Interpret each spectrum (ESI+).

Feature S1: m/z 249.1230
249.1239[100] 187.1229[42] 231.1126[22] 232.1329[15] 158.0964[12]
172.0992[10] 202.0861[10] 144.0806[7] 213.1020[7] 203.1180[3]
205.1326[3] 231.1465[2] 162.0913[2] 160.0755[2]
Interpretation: Main product ions: 231.1126 C13H15N2O2+, 187.1229 C12H15N2+. Ion C13H17N2O3+, likely [M+H]+ of C13H16N2O3; structure open. tR 1.8 min.

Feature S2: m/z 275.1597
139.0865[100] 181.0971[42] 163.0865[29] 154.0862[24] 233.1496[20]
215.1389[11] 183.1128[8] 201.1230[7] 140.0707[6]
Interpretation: Composition C12H23N2O5+; not identified further. tR 1.8 min.

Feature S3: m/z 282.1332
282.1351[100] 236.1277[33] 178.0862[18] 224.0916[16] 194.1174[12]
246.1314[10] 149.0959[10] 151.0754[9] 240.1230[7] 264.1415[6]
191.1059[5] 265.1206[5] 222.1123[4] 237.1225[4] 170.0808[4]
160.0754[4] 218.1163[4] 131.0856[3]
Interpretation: Main product ions: 236.1277 C13H18NO3+, 224.0916 C11H14NO4+, 178.0862 C10H12NO2+. Ion C14H20NO5+, likely [M+H]+ of C14H19NO5; structure open. Class: Carboxylic acids and derivatives. tR 1.8 min.
Possible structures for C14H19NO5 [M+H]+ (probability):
CC(=O)C=CC=C(C)C1CNC(C(=O)O)C1CC(=O)O (in silico), p=22%
none of these, p=78%

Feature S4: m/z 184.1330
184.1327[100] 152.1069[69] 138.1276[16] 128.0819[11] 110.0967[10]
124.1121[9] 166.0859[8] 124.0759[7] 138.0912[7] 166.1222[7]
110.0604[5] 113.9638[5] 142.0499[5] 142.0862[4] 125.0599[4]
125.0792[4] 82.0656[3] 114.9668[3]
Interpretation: Peaks explained: 152.1069 C9H14NO+, 138.1276 C9H16N+. Ion C10H18NO2+, likely [M+H]+ of C10H17NO2; structure open. tR 1.9 min.

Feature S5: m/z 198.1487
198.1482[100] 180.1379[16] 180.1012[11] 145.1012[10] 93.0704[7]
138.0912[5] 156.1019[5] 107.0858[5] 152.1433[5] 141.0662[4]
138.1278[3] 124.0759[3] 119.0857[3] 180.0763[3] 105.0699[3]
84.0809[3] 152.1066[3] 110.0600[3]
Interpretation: Fragments: 180.1379 C11H18NO+, 145.1012 C11H13+, 138.0912 C8H12NO+, 93.0704 C7H9+. Composition C11H20NO2+; not identified further. tR 1.9 min.

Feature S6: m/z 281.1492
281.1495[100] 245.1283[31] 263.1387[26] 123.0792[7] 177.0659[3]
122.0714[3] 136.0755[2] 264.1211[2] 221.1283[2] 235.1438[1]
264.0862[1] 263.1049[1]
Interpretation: Main product ions: 263.1387 C14H19N2O3+, 245.1283 C14H17N2O2+. Composition C14H21N2O4+; not identified further. tR 1.9 min.
Possible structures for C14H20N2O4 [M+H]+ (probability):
NCCCC(NC(Cc1ccccc1)C(=O)O)C(=O)O, p=16%
2,5-bis(propylamino)terephthalic acid, CCCNc1cc(C(=O)O)c(NCCC)cc1C(=O)O, p=9%
none of these, p=75%

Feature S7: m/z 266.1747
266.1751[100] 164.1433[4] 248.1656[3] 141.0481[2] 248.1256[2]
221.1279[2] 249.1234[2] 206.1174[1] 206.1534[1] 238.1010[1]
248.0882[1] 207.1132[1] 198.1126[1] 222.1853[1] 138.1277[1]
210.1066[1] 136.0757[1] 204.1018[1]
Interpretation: Main product ions: 248.1656 C15H22NO2+, 206.1174 C12H16NO2+, 198.1126 C10H16NO3+, 164.1433 C11H18N+. Composition C15H24NO3+; not identified further. tR 1.9 min.

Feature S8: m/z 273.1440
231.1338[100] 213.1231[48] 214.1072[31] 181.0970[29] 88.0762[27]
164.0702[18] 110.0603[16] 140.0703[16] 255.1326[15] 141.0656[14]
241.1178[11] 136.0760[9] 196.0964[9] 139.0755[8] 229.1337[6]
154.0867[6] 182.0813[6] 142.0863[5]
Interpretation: Fragments: 231.1338 C10H19N2O4+, 214.1072 C10H16NO4+, 213.1231 C10H17N2O3+. Composition C12H21N2O5+; not identified further. tR 1.9 min.

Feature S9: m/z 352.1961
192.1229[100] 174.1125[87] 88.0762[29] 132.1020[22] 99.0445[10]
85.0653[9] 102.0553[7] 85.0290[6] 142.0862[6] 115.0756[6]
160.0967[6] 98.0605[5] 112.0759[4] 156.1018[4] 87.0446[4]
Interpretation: Fragments: 192.1229 C8H18NO4+, 174.1125 C8H16NO3+. Ion C15H30NO8+, likely [M+H]+ of C15H29NO8; structure open. Class: Organooxygen compounds. tR 1.9 min.

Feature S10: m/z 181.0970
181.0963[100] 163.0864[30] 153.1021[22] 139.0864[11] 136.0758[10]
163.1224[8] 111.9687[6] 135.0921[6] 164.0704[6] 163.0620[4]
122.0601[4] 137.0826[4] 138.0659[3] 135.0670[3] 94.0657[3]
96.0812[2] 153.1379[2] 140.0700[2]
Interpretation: Fragments: 164.0704 C9H10NO2+, 163.0864 C9H11N2O+, 153.1021 C8H13N2O+, 139.0864 C7H11N2O+, 136.0758 C8H10NO+, 135.0921 C8H11N2+. Composition C9H13N2O2+; not identified further. tR 2.0 min.

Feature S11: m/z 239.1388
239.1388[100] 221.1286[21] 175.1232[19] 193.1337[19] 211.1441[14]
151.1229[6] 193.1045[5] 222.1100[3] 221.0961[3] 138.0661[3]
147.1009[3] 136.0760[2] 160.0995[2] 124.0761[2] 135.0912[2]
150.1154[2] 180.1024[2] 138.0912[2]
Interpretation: Fragment formulas: 221.1286 C12H17N2O2+, 193.1337 C11H17N2O+, 175.1232 C11H15N2+. Composition C12H19N2O3+; not identified further. tR 2.0 min.

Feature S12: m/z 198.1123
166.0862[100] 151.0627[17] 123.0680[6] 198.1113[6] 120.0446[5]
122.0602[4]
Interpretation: Fragments: 166.0862 C9H12NO2+, 122.0602 C7H8NO+, 120.0446 C7H6NO+. Composition C10H16NO3+; not identified further. tR 2.1 min.

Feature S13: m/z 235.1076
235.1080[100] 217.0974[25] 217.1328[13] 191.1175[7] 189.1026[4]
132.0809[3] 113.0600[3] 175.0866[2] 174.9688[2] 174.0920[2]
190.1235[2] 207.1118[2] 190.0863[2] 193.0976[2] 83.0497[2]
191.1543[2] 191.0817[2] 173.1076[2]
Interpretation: Peaks explained: 217.0974 C12H13N2O2+, 191.1175 C11H15N2O+, 189.1026 C11H13N2O+. Composition C12H15N2O3+; not identified further. tR 2.1 min.

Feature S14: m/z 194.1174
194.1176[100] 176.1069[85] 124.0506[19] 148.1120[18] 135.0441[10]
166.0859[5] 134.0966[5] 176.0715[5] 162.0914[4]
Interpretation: Fragments: 176.1069 C11H14NO+, 166.0859 C9H12NO2+, 148.1120 C10H14N+, 135.0441 C8H7O2+. Ion C11H16NO2+, likely [M+H]+ of C11H15NO2; structure open. tR 2.2 min.

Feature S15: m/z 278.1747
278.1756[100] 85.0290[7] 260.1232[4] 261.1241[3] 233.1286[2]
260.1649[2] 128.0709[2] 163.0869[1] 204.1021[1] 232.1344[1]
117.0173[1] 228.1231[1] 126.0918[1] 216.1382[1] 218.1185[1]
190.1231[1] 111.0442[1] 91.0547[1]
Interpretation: Fragment formulas: 260.1649 C16H22NO2+, 204.1021 C12H14NO2+, 128.0709 C6H10NO2+, 85.0290 C4H5O2+. Composition C16H24NO3+; not identified further. tR 2.2 min.

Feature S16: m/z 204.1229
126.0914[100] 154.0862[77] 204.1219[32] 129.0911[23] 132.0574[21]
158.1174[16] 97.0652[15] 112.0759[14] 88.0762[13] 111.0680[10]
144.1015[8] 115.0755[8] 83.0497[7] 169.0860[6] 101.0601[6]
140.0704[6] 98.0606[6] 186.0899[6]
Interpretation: Fragment formulas: 158.1174 C8H16NO2+, 154.0862 C8H12NO2+, 129.0911 C7H13O2+, 126.0914 C7H12NO+, 112.0759 C6H10NO+, 97.0652 C6H9O+. Composition C9H18NO4+; not identified further. tR 2.2 min.

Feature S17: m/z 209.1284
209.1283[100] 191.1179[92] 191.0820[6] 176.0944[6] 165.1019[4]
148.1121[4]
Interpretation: Peaks explained: 191.1179 C11H15N2O+, 165.1019 C9H13N2O+, 148.1121 C10H14N+. Composition C11H17N2O2+; not identified further. tR 2.3 min.

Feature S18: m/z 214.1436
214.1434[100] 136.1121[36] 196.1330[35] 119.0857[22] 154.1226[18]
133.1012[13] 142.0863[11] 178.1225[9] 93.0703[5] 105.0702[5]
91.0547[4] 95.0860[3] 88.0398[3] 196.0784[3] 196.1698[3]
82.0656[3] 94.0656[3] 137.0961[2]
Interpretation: Main product ions: 196.1330 C11H18NO2+, 154.1226 C9H16NO+, 136.1121 C9H14N+, 119.0857 C9H11+. Composition C11H20NO3+; not identified further. tR 2.3 min.

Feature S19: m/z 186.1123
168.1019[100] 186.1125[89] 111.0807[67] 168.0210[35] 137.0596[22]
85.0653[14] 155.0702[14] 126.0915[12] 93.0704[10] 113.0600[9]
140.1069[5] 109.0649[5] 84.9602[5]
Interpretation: Assigned ions: 168.1019 C9H14NO2+, 137.0596 C8H9O2+, 111.0807 C7H11O+, 85.0653 C5H9O+. Composition C9H16NO3+; not identified further. tR 2.3 min.

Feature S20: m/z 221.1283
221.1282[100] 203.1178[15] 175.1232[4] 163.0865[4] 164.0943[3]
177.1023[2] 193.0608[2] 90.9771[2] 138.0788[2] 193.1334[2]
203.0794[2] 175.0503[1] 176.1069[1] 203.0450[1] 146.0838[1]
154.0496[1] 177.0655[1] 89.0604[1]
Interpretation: Assigned ions: 203.1178 C12H15N2O+, 177.1023 C10H13N2O+, 175.1232 C11H15N2+, 163.0865 C9H11N2O+. Composition C12H17N2O2+; not identified further. tR 2.4 min.

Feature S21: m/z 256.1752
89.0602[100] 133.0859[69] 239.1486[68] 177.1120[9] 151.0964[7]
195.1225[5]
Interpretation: Peaks explained: 239.1486 C10H23O6+, 195.1225 C8H19O5+, 177.1120 C8H17O4+, 151.0964 C6H15O4+, 89.0602 C4H9O2+. Best structure, with high confidence: pentaethylene glycol, OCCOCCOCCOCCOCCO (C10H22O6, [M+NH4]+). Class: Organooxygen compounds. tR 2.4 min.
Possible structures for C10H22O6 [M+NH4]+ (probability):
pentaethylene glycol, OCCOCCOCCOCCOCCO, p=91%
none of these, p=9%

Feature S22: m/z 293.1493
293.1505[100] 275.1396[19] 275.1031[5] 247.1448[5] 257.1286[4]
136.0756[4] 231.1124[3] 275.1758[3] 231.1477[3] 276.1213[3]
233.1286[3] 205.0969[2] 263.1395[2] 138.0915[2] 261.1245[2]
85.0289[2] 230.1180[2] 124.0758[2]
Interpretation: Composition C15H21N2O4+; not identified further. tR 2.4 min.

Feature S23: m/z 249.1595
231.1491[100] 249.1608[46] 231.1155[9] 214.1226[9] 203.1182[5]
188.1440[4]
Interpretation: Peaks explained: 231.1491 C14H19N2O+, 214.1226 C14H16NO+, 203.1182 C12H15N2O+. Ion C14H21N2O2+, likely [M+H]+ of C14H20N2O2; structure open. tR 2.4 min.

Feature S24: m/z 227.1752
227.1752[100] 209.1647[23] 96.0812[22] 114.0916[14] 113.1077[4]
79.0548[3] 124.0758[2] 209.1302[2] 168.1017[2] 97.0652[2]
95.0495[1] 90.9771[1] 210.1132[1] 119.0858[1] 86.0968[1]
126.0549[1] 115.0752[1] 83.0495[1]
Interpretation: Fragment formulas: 209.1647 C12H21N2O+, 96.0812 C6H10N+. Composition C12H23N2O2+; not identified further. tR 2.4 min.

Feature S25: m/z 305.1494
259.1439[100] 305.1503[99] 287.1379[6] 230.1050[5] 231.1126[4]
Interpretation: Fragments: 259.1439 C15H19N2O2+, 231.1126 C13H15N2O2+. Composition C16H21N2O4+; not identified further. tR 2.5 min.
Possible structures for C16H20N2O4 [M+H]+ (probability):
O=C1CC2OCC=C3CN4CCC5(C(=O)O)C(N1)C2C3CC45, p=6%
CCC1=C(C=C2NC(=O)C(CCC(=O)O)=C2C)NC(=O)C1C, p=5%
CCC1C(=O)NC(C=C2NC(=O)C(CCC(=O)O)=C2C)=C1C, p=4%
none of these, p=85%

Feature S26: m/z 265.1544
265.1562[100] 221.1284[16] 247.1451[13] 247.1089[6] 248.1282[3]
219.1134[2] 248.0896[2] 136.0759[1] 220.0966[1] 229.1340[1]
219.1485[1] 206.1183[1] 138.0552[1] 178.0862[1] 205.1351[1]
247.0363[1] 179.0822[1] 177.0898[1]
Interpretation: Fragment formulas: 248.1282 C14H18NO3+, 247.1451 C14H19N2O2+, 221.1284 C12H17N2O2+, 220.0966 C12H14NO3+, 219.1134 C12H15N2O2+, 136.0759 C8H10NO+. Composition C14H21N2O3+; not identified further. tR 2.6 min.

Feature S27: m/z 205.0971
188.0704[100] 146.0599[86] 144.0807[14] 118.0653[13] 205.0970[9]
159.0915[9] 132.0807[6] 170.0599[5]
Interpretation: The precursor loses H3N (ammonia) to 188.0704. C11H12N2O2, seen as [M+H]+. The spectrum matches Tryptophan, C(=O)(O)C(N)Cc1c[nH]c2ccccc12 (MSI level 2). The spectrum does not separate it from O=C(O)CNCc1c[nH]c2ccccc12. Class: Indoles and derivatives. tR 2.6 min.

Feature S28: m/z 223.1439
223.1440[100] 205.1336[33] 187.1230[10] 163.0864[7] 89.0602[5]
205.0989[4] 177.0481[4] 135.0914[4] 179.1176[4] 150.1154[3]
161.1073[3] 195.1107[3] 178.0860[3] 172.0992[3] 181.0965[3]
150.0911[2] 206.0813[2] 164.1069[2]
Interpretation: Peaks explained: 205.1336 C12H17N2O+, 187.1230 C12H15N2+, 179.1176 C10H15N2O+, 163.0864 C9H11N2O+, 161.1073 C10H13N2+, 135.0914 C8H11N2+. Composition C12H19N2O2+; not identified further. tR 2.6 min.

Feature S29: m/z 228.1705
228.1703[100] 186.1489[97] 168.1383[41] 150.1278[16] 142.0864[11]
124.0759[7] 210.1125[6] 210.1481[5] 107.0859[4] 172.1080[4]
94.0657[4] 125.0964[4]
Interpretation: Tentative composition C11H22N3O2+. tR 2.7 min.

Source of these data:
Source given for the study: environmental samples
Mass spectrometer: Q Exactive
Run details: material: seawater extracted on PPL resin; storage ph: 7; setting: coastal seawater pier; treatment: xenobiotic mix spike; time: 20 h; dose: 0 ng
Project: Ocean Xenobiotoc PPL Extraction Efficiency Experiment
Keywords: DOM, Xenobiotics, PPL Solid Phase Extraction, Extraction Efficiency, Non-Targeted Screening
